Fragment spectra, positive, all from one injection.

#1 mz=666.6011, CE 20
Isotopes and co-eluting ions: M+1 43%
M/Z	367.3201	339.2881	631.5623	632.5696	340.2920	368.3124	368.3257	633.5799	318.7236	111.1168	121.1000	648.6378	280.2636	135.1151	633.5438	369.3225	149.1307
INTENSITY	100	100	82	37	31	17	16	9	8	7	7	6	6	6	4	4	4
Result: [M+NH4]+ of DG 18:1_20:1, C41H76O5 (rule-based lipid annotation). Retention time: 6.2 min.
Peak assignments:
  631.5623 C41H75O4+ (H2O + NH3 lost)
  367.3201 C23H43O3+
  339.2881 C21H39O3+
  280.2636 C18H34NO+
  111.1168 C8H15+

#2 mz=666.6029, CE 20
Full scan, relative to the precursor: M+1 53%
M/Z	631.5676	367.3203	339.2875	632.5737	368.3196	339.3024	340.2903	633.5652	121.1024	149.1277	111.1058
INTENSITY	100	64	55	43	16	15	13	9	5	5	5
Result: Level 3: DG 18:1_20:1 | C41H76O5 | [M+NH4]+. Double-bond positions are not determined. Retention time: 6.2 min.
Peak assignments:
  631.5676 C41H75O4+ (H2O + NH3 lost)
  367.3203 C23H43O3+
  339.2875 C21H39O3+

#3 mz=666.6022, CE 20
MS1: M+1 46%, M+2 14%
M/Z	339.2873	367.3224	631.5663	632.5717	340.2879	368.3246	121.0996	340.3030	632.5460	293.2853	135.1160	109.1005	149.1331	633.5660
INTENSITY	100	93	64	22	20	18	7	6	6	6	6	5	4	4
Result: Level 3: DG 18:1_20:1 | C41H76O5 | [M+NH4]+. Chain lengths come from the fragments; sn-positions and double-bond positions are open. Retention time: 6.1 min.
Peak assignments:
  631.5663 C41H75O4+ (H2O + NH3 lost)
  367.3224 C23H43O3+
  293.2853 C20H37O+
  149.1331 C11H17+
  135.1160 C10H15+
  109.1005 C8H13+

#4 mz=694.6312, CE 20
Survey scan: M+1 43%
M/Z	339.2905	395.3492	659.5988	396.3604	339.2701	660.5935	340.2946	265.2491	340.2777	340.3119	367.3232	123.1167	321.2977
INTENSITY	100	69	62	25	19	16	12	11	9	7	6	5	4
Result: diacylglycerol; DG 18:1_22:1; C43H80O5; [M+NH4]+. Double-bond positions are not determined. Retention time: 6.6 min.
Peak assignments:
  660.5935 C42H78NO4+ (CH6O lost)
  659.5988 C43H79O4+ (H2O + NH3 lost)
  339.2905 C21H39O3+
  339.2701 C24H35O+
  123.1167 C9H15+

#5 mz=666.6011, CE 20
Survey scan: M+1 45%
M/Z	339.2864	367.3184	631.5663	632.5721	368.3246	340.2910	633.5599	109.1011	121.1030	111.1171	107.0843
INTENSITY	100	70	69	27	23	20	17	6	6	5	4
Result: Fragments are those of a diacylglycerol. Mass fits DG 18:1_20:1, C41H76O5, as [M+NH4]+. Retention time: 6.1 min.
Peak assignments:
  631.5663 C41H75O4+ (H2O + NH3 lost)
  111.1171 C8H15+
  109.1011 C8H13+

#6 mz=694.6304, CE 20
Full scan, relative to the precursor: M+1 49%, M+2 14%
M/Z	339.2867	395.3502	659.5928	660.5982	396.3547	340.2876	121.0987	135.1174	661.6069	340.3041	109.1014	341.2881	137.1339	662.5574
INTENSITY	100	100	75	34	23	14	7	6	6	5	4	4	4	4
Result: Level 3: DG 18:1_22:1 | C43H80O5 | [M+NH4]+. Retention time: 6.6 min.
Peak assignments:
  395.3502 C25H47O3+
  135.1174 C10H15+
  109.1014 C8H13+

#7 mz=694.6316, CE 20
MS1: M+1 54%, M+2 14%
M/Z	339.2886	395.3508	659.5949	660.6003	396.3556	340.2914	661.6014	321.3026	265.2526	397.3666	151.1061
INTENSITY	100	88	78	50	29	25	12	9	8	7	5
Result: [M+NH4]+ of DG 18:1_22:1, C43H80O5 (rule-based lipid annotation). Double-bond positions are not determined. Retention time: 6.6 min.
Peak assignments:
  659.5949 C43H79O4+ (H2O + NH3 lost)
  397.3666 C25H49O3+
  395.3508 C25H47O3+
  339.2886 C21H39O3+
  265.2526 C18H33O+

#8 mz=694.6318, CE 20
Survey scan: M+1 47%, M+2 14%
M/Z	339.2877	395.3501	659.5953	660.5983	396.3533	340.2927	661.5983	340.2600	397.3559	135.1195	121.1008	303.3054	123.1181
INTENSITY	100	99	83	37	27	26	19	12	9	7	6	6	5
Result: diacylglycerol; DG 18:1_22:1; C43H80O5; [M+NH4]+. Double-bond positions are not determined. Retention time: 6.6 min.
Peak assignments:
  659.5953 C43H79O4+ (H2O + NH3 lost)
  395.3501 C25H47O3+
  339.2877 C21H39O3+
  303.3054 C22H39+
  121.1008 C9H13+

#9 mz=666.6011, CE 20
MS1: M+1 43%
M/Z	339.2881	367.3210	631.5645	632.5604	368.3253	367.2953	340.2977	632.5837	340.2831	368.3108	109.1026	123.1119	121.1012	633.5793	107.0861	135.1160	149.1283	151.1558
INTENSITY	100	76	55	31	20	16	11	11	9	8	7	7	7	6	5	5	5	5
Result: Ion formula C41H80NO5+; adduct and structure open. Likely class: Glycerolipids. (p = 0.97). Retention time: 6.2 min.
Peak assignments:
  632.5604 C40H74NO4+ (CH6O lost)
  631.5645 C41H75O4+ (H2O + NH3 lost)
  367.3210 C23H43O3+
  340.2831 C20H38NO3+
  339.2881 C21H39O3+
  135.1160 C10H15+
  121.1012 C9H13+
  107.0861 C8H11+

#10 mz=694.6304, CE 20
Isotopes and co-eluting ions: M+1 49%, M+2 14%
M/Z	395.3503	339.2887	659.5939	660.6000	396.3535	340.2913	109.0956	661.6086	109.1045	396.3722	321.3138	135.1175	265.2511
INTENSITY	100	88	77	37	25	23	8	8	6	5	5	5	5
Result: DG 18:1_22:1, C43H80O5, [M+NH4]+; diacylglycerol by its class-specific fragments. Retention time: 6.6 min.
Peak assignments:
  659.5939 C43H79O4+ (H2O + NH3 lost)
  395.3503 C25H47O3+
  339.2887 C21H39O3+
  321.3138 C22H41O+
  265.2511 C18H33O+
  135.1175 C10H15+

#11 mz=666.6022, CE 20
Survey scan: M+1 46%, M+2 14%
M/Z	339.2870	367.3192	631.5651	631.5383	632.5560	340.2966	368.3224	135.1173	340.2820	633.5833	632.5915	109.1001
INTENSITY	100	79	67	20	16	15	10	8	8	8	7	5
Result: Level 3: DG 18:1_20:1 | C41H76O5 | [M+NH4]+. Retention time: 6.1 min.
Peak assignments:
  631.5651 C41H75O4+ (H2O + NH3 lost)
  367.3192 C23H43O3+
  135.1173 C10H15+

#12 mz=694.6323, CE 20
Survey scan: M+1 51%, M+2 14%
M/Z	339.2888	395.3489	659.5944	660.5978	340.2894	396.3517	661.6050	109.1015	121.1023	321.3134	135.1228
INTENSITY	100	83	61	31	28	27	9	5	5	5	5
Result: Fragments are those of a diacylglycerol. Mass fits DG 18:1_22:1, C43H80O5, as [M+NH4]+. Retention time: 6.6 min.
Peak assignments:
  659.5944 C43H79O4+ (H2O + NH3 lost)
  339.2888 C21H39O3+
  321.3134 C22H41O+
  109.1015 C8H13+

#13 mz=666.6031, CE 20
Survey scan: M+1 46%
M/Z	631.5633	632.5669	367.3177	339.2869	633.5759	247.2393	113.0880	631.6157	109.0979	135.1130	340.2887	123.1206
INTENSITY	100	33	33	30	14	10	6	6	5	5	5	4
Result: Level 3: DG 18:1_20:1 | C41H76O5 | [M+NH4]+. Double-bond positions are not determined. Retention time: 6.2 min.
Peak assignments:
  631.5633 C41H75O4+ (H2O + NH3 lost)

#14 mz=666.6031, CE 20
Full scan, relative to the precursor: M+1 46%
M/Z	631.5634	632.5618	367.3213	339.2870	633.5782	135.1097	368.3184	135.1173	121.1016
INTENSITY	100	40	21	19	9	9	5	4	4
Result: Ion formula C41H80NO5+; adduct and structure open. (p = 0.97). Retention time: 6.2 min.
Peak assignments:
  632.5618 C40H74NO4+ (CH6O lost)
  631.5634 C41H75O4+ (H2O + NH3 lost)
  367.3213 C23H43O3+
  135.1173 C10H15+
  121.1016 C9H13+

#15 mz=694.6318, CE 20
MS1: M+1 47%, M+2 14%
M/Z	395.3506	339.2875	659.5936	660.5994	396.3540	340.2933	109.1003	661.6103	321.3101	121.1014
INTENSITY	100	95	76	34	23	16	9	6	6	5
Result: Lipid: DG 18:1_22:1 (C43H80O5, [M+NH4]+). Retention time: 6.6 min.
Peak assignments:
  659.5936 C43H79O4+ (H2O + NH3 lost)
  395.3506 C25H47O3+
  339.2875 C21H39O3+
  121.1014 C9H13+
  109.1003 C8H13+

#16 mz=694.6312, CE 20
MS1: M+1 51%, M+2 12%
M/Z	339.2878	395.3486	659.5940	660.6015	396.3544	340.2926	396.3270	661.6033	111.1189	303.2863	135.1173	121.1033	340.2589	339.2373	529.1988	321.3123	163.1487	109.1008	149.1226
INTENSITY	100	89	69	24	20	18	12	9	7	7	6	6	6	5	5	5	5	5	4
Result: Level 3: DG 18:1_22:1 | C43H80O5 | [M+NH4]+. Double-bond positions are not determined. Retention time: 6.6 min.
Peak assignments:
  660.6015 C43H80O4+•
  659.5940 C43H79O4+ (H2O + NH3 lost)
  339.2878 C21H39O3+
  163.1487 C12H19+
  135.1173 C10H15+
  109.1008 C8H13+

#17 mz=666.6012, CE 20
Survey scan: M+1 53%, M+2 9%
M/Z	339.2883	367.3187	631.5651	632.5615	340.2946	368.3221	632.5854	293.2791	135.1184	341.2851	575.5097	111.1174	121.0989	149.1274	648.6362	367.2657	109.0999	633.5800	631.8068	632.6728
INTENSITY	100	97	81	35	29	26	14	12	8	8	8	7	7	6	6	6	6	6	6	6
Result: Ion formula C41H80NO5+; adduct and structure open. (p = 0.97). Retention time: 6.1 min.
Peak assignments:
  632.5615 C40H74NO4+ (CH6O lost)
  631.5651 C41H75O4+ (H2O + NH3 lost)
  367.3187 C23H43O3+
  341.2851 C24H37O+
  339.2883 C21H39O3+
  111.1174 C8H15+

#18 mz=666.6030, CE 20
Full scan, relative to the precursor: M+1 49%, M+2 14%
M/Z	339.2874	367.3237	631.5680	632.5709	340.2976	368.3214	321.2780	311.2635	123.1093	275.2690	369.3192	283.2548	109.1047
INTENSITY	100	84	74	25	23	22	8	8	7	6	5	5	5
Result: Fragments are those of a diacylglycerol. Mass fits DG 18:1_20:1, C41H76O5, as [M+NH4]+. Double-bond positions are not determined. Retention time: 6.2 min.
Peak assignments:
  631.5680 C41H75O4+ (H2O + NH3 lost)
  339.2874 C21H39O3+
  321.2780 C21H37O2+

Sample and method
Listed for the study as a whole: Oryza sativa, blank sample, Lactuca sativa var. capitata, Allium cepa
Instrument: Waters Xevo G2 Q-Tof
Run details: tissue: seed; organism: Brassica napus
Dataset: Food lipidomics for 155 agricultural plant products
